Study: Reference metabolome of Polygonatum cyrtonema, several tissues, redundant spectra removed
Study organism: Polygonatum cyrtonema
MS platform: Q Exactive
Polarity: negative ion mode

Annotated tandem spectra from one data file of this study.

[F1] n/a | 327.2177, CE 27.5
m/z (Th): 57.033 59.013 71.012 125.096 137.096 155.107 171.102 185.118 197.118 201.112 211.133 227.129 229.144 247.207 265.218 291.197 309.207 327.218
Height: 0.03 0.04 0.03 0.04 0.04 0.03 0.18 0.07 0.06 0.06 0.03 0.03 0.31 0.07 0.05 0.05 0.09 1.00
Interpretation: Likely formula C18H32O5 ([M-H]-, ion C18H31O5-). Estimated probability 0.95.
Annotated peaks: 185.118 = C10H17O3- (loss of C8H14O2); 197.118 = C11H17O3- (loss of C7H14O2); 211.133 = C12H19O3- (loss of C6H12O2); 227.129 = C12H19O4- (loss of C6H12O); 229.144 = C12H21O4- (loss of C6H10O); 247.207 = C17H27O- (loss of CH4O4); 265.218 = C17H29O2- (loss of CH2O3); 291.197 = C18H27O3- (loss of 2 H2O); 309.207 = C18H29O4- (loss of H2O); 327.218 = C18H31O5- (precursor)

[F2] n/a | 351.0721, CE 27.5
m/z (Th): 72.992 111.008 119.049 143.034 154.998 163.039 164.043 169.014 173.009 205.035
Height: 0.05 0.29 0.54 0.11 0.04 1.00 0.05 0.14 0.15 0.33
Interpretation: Likely formula C16H16O9 ([M-H]-, ion C16H15O9-). Estimated probability 0.98.
Annotated peaks: 143.034 = C6H7O4-; 163.039 = C9H7O3- (loss of C7H8O6); 169.014 = C7H5O5- (loss of C9H10O4); 173.009 = C6H5O6- (loss of C10H10O3); 205.035 = C7H9O7- (loss of C9H6O2)

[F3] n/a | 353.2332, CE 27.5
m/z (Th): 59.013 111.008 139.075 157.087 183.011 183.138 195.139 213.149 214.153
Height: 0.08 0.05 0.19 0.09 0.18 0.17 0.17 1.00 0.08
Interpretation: Likely formula C20H34O5 ([M-H]-, ion C20H33O5-). Estimated probability 0.93.
Annotated peaks: 157.087 = C8H13O3- (loss of C12H20O2); 183.138 = C11H19O2- (loss of C9H14O3); 195.139 = C12H19O2- (loss of C8H14O3); 213.149 = C12H21O3- (loss of C8H12O2)

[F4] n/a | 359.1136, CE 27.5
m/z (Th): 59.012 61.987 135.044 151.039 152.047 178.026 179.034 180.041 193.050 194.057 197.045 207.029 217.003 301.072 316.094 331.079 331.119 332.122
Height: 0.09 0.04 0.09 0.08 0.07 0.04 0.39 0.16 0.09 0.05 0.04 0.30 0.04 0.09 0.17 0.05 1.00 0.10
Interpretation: Likely formula C19H20O7 ([M-H]-, ion C19H19O7-). Estimated probability 0.98.
Annotated peaks: 179.034 = C9H7O4- (loss of C10H12O3); 207.029 = C10H7O5- (loss of C9H12O2); 301.072 = C16H13O6- (loss of C3H6O); 331.119 = C18H19O6- (loss of CO)

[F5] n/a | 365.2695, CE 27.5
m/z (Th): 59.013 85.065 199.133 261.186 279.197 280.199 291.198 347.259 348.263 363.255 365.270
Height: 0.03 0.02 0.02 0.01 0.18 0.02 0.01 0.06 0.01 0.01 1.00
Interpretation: Likely formula C22H38O4 ([M-H]-, ion C22H37O4-). Estimated probability 1.00.
Chance of each structure for C22H38O4 [M-H]-: 0.09 CCCCC(O)c1oc(CCCCCCCCCCC(=O)O)c(C)c1C (in silico); 0.06 CC(C)=CCCC(C)(O)CCC1CCC(=O)C1CCCCCCC(=O)O; 0.85 none of these
Annotated peaks: 199.133 = C11H19O3- (loss of C11H18O); 261.186 = C17H25O2- (loss of C5H12O2); 279.197 = C17H27O3- (loss of C5H10O); 347.259 = C22H35O3- (loss of H2O); 365.270 = C22H37O4- (precursor)

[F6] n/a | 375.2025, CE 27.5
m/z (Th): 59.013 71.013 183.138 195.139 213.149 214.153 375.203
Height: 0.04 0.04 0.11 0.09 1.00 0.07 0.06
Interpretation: Likely formula C18H32O8 ([M-H]-, ion C18H31O8-). Estimated probability 0.98.
Annotated peaks: 183.138 = C11H19O2- (loss of C7H12O6); 195.139 = C12H19O2- (loss of C6H12O6); 213.149 = C12H21O3- (loss of C6H10O5); 375.203 = C18H31O8- (precursor)

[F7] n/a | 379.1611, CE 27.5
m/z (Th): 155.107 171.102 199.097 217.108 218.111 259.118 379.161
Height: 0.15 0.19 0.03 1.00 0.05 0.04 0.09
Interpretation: Likely formula C16H28O10 ([M-H]-, ion C16H27O10-). Estimated probability 0.96.
Annotated peaks: 155.107 = C9H15O2-; 217.108 = C10H17O5- (loss of C6H10O5); 379.161 = C16H27O10- (precursor)

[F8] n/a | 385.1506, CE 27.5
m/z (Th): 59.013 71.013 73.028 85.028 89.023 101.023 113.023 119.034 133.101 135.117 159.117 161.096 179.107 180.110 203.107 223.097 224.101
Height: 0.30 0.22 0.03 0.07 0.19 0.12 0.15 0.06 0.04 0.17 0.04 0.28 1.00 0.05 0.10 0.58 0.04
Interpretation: Unknown.

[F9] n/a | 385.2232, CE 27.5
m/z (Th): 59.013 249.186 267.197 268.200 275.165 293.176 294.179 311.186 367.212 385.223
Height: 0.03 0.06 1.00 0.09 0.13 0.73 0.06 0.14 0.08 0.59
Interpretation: Composition C20H33O7-; not identified further. Estimated probability 1.00.
Annotated peaks: 249.186 = C16H25O2- (loss of C4H8O5); 267.197 = C16H27O3- (loss of C4H6O4); 275.165 = C17H23O3- (loss of C3H10O4); 293.176 = C17H25O4- (loss of C3H8O3); 311.186 = C17H27O5- (loss of C3H6O2); 367.212 = C20H31O6- (loss of H2O); 385.223 = C20H33O7- (precursor)

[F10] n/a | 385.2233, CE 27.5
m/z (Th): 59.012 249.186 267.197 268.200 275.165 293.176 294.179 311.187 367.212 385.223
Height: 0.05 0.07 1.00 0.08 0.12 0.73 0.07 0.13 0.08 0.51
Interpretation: Composition C20H33O7-; not identified further. Estimated probability 1.00.
Annotated peaks: 249.186 = C16H25O2- (loss of C4H8O5); 267.197 = C16H27O3- (loss of C4H6O4); 275.165 = C17H23O3- (loss of C3H10O4); 293.176 = C17H25O4- (loss of C3H8O3); 311.187 = C17H27O5- (loss of C3H6O2); 367.212 = C20H31O6- (loss of H2O); 385.223 = C20H33O7- (precursor)

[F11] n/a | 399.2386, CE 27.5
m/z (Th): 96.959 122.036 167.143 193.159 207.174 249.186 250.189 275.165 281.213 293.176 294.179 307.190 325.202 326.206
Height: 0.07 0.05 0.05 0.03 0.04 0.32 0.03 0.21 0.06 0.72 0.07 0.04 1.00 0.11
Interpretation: Composition C21H35O7-; not identified further. Estimated probability 0.96.
Annotated peaks: 249.186 = C16H25O2- (loss of C5H10O5); 281.213 = C17H29O3- (loss of C4H6O4); 293.176 = C17H25O4- (loss of C4H10O3); 325.202 = C18H29O5- (loss of C3H6O2)

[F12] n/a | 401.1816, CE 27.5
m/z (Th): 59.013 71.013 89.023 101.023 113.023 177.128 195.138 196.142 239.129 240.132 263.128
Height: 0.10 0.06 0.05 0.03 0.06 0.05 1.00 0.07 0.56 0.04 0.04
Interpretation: Likely formula C19H30O9 ([M-H]-, ion C19H29O9-). Estimated probability 0.98.
Annotated peaks: 177.128 = C12H17O-; 195.138 = C12H19O2-; 239.129 = C13H19O4- (loss of C6H10O5)

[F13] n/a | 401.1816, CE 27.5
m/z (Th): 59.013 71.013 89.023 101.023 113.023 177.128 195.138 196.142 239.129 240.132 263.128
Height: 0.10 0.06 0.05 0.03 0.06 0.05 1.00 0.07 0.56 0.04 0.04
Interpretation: Likely formula C19H30O9 ([M-H]-, ion C19H29O9-). Estimated probability 0.98.
Annotated peaks: 177.128 = C12H17O-; 195.138 = C12H19O2-; 239.129 = C13H19O4- (loss of C6H10O5)

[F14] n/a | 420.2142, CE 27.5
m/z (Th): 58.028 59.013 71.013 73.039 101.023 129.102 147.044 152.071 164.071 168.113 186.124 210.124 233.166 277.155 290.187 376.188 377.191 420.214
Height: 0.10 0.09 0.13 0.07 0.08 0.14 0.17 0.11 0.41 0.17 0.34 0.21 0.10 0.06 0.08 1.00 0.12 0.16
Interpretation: Likely formula C21H31N3O6 ([M-H]-, ion C21H30N3O6-). Estimated probability 0.99.
Chance of each structure for C21H31N3O6 [M-H]-: 0.11 CC(=O)NC(C(=O)NC(CC(C)C)C(=O)NC(Cc1ccccc1)C(=O)O)C(C)O (in silico); 0.05 CCC(C)C(NC(=O)C(NC(C)=O)C(C)O)C(=O)NC(Cc1ccccc1)C(=O)O (in silico); 0.84 none of these
Annotated peaks: 147.044 = C7H5N3O-•; 186.124 = C8H16N3O2-; 210.124 = C10H16N3O2-; 233.166 = C14H21N2O- (loss of C7H9NO5); 277.155 = C15H21N2O3- (loss of C6H9NO3); 290.187 = C16H24N3O2- (loss of C5H6O4); 376.188 = C19H26N3O5- (loss of C2H4O); 420.214 = C21H30N3O6- (precursor)

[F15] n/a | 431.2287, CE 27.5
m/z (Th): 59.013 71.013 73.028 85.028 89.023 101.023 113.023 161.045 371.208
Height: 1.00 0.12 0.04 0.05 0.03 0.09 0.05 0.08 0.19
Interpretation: Not annotated.

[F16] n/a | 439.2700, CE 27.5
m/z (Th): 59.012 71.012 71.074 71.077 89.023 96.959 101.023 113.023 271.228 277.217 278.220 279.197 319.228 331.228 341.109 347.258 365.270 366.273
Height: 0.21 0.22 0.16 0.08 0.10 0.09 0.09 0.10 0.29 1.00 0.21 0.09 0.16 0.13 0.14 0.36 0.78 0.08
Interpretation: Composition C24H39O7-; not identified further. Estimated probability 0.92.
Annotated peaks: 271.228 = C16H31O3- (loss of C8H8O4); 277.217 = C18H29O2- (loss of C6H10O5); 279.197 = C17H27O3- (loss of C7H12O4); 319.228 = C20H31O3- (loss of C4H8O4); 331.228 = C21H31O3- (loss of C3H8O4); 347.258 = C22H35O3- (loss of C2H4O4); 365.270 = C22H37O4- (loss of C2H2O3)

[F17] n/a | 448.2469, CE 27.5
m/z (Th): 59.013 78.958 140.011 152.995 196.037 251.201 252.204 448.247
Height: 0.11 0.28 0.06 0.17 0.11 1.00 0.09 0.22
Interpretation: Level 3: LPE 16:2 | C21H40NO7P | [M-H]-. Double-bond position and branching are not determined.
Annotated peaks: 251.201 = C16H27O2- (loss of C5H12NO5P); 448.247 = C21H39NO7P- (precursor)

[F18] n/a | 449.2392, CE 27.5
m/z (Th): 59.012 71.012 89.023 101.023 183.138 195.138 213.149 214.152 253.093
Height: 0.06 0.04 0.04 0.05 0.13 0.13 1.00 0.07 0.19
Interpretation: Composition C21H37O10-; not identified further. Likely class: Glycerolipids. Estimated probability 0.93.
Annotated peaks: 183.138 = C11H19O2-; 195.138 = C12H19O2-; 213.149 = C12H21O3-; 253.093 = C9H17O8- (loss of C12H20O2)

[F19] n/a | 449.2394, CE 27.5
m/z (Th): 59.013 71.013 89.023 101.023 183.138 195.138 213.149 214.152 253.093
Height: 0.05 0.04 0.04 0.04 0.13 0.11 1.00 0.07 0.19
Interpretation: Composition C21H37O10-; not identified further. Estimated probability 0.93.
Annotated peaks: 183.138 = C11H19O2-; 195.138 = C12H19O2-; 213.149 = C12H21O3-; 253.093 = C9H17O8- (loss of C12H20O2)

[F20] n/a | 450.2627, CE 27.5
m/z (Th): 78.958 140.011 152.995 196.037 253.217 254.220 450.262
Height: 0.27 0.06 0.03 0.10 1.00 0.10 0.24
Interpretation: Level 3: LPE 16:1 | C21H42NO7P | [M-H]-.
Annotated peaks: 196.037 = C5H11NO5P-; 253.217 = C16H29O2- (loss of C5H12NO5P); 450.262 = C21H41NO7P- (precursor)

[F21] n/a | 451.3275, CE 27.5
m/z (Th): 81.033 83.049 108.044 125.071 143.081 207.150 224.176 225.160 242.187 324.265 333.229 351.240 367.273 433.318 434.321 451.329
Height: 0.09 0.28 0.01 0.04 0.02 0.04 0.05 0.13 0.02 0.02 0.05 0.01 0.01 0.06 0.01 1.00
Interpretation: Composition C24H43N4O4-; not identified further. Estimated probability 0.98.
Annotated peaks: 81.033 = C3H3N3-•; 207.150 = C12H19N2O-; 224.176 = C12H22N3O-; 225.160 = C12H21N2O2-; 242.187 = C12H24N3O2-; 324.265 = C18H34N3O2- (loss of C6H9NO2); 333.229 = C18H29N4O2- (loss of C6H14O2); 351.240 = C18H31N4O3- (loss of C6H12O); 433.318 = C24H41N4O3- (loss of H2O); 451.329 = C24H43N4O4- (precursor)

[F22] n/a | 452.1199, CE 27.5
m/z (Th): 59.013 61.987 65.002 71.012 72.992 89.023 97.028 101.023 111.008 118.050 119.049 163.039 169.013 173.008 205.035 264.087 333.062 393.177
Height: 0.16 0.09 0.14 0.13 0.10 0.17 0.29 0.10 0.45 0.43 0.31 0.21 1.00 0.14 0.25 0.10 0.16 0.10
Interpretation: No annotation.

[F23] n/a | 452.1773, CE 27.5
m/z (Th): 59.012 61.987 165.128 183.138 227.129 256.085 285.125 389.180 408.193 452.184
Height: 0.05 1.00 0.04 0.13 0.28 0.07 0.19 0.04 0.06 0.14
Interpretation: Unassigned.

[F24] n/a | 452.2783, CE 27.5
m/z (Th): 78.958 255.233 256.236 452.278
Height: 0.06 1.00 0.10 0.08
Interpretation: [M-H]- of LPE 16:0, C21H44NO7P (rule-based lipid annotation). Branching and the place of the chain on the backbone are not determined.
Annotated peaks: 255.233 = C16H31O2- (loss of C5H12NO5P); 452.278 = C21H43NO7P- (precursor)

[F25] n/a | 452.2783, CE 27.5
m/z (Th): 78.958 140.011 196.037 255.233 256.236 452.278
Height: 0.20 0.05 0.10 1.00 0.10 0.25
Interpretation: [M-H]- of LPE 16:0, C21H44NO7P (rule-based lipid annotation). Branching and the place of the chain on the backbone are not determined.
Annotated peaks: 140.011 = C2H7NO4P-; 196.037 = C5H11NO5P-; 255.233 = C16H31O2- (loss of C5H12NO5P); 452.278 = C21H43NO7P- (precursor)

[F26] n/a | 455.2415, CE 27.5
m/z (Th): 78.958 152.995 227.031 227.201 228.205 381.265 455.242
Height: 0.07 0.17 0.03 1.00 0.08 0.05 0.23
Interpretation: [M-H]- of LPG 14:0, C20H41O9P (rule-based lipid annotation). Branching and the place of the chain on the backbone are not determined.
Annotated peaks: 227.201 = C14H27O2-; 455.242 = C20H40O9P- (precursor)

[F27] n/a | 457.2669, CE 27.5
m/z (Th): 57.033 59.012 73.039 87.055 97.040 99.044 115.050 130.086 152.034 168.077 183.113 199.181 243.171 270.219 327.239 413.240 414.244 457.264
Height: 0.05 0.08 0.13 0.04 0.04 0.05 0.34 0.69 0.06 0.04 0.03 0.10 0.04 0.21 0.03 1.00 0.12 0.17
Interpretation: Likely formula C21H38N4O7 ([M-H]-, ion C21H37N4O7-). Likely class: Carboxylic acids and derivatives. Estimated probability 0.97.
Annotated peaks: 168.077 = C7H10N3O2-; 199.181 = C11H23N2O-; 243.171 = C12H23N2O3-; 270.219 = C14H28N3O2- (loss of C7H9NO5); 413.240 = C19H33N4O6- (loss of C2H4O); 457.264 = C21H37N4O7- (precursor)

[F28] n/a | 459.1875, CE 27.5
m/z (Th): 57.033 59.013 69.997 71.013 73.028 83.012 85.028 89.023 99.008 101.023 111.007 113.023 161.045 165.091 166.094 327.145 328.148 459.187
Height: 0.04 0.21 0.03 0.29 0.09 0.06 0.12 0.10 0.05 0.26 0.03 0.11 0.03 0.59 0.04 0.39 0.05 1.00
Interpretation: Putatively 4-(4-Hydroxyphenyl)-2-butanyl 6-O-[(4xi)-alpha-L-threo-pentofuranosyl]-beta-D-glucopyranoside (C21H32O11, [M-H]-): CC(CCc1ccc(O)cc1)OC1OC(COC2OC(CO)C(O)C2O)C(O)C(O)C1O The isomer CC(CCc1ccc(O)cc1)OC1OC(COC2OCC(O)(CO)C2O)C(O)C(O)C1O fits about as well.
Annotated peaks: 161.045 = C6H9O5-; 165.091 = C10H13O2-; 327.145 = C16H23O7- (loss of C5H8O4); 459.187 = C21H31O11- (precursor)

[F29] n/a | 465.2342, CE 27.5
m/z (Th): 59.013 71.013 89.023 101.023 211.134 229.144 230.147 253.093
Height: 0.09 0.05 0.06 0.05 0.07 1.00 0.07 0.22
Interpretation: Composition C21H37O11-; not identified further. Estimated probability 0.95.
Annotated peaks: 211.134 = C12H19O3-; 229.144 = C12H21O4-; 253.093 = C9H17O8-
